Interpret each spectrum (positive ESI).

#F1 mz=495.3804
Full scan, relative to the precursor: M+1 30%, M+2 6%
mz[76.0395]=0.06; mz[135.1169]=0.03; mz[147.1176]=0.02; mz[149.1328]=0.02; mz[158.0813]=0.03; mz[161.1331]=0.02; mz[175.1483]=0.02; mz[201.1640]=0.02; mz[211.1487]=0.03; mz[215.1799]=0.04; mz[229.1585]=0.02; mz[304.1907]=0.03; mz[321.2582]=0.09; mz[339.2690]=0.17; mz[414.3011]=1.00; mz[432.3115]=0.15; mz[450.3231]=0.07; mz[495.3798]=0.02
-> Ion C28H51N2O5+, likely [M+NH4]+ of C28H47NO5; structure open. Class: Steroids and steroid derivatives. (p = 0.73). Eluted at 303 s. Collision energy 30.
Assigned peaks: 76.0395: C2H6NO2+ | 215.1799: C16H23+ | 414.3011: C26H40NO3+ loss of C2H11NO2 | 432.3115: C26H42NO4+ loss of C2H9NO | 450.3231: C26H44NO5+ loss of C2H7N | 495.3798: C28H51N2O5+ (precursor)
Candidates for C28H47NO5 [M+NH4]+, with the chance of each: CCOC(=O)CNC(=O)CCC(C)C1CCC2C3CCC4CC(O)CCC4(C)C3CC(O)C12C 0.06 | CCOC(=O)CNC(=O)CCC(C)C1CCC2C3C(O)CC4CC(O)CCC4(C)C3CCC12C 0.06 | CCOC1CCC2(C)C(C1)CC(O)C1C2CCC2(C)C(C(C)CCC(=O)NCC(=O)O)CCC12 (in silico) 0.03 | other 0.85

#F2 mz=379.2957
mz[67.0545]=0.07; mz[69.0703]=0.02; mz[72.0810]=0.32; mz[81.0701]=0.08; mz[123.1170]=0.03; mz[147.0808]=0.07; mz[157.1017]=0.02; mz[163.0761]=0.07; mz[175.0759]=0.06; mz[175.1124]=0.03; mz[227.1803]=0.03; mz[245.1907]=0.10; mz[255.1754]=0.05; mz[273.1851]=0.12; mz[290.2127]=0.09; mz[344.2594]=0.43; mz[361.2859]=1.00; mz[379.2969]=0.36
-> Ion C22H39N2O3+, likely [M+H]+ of C22H38N2O3; structure open. (p = 0.90). Eluted at 301 s. Collision energy 30.
Assigned peaks: 67.0545: C5H7+ | 72.0810: C4H10N+ | 81.0701: C6H9+ | 147.0808: C10H11O+ | 163.0761: C10H11O2+ | 175.0759: C11H11O2+ | 245.1907: C17H25O+ | 290.2127: C18H28NO2+ loss of C4H11NO | 344.2594: C22H34NO2+ loss of H2O + NH3 | 361.2859: C22H37N2O2+ loss of H2O | 379.2969: C22H39N2O3+ (precursor)

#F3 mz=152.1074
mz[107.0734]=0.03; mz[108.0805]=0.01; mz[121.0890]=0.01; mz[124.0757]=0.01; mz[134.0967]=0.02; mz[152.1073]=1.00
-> Ion C9H14NO+, likely [M+H]+ of C9H13NO; structure open. (p = 0.93). Eluted at 302 s. Collision energy 30.
Assigned peaks: 107.0734: C7H9N+• | 108.0805: C7H10N+ loss of C2H4O | 121.0890: C8H11N+• | 124.0757: C7H10NO+ loss of C2H4 | 134.0967: C9H12N+ loss of H2O | 152.1073: C9H14NO+ (precursor)

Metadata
Mass spectrometer: Thermo Q Exactive Plus Orbitrap
Sample: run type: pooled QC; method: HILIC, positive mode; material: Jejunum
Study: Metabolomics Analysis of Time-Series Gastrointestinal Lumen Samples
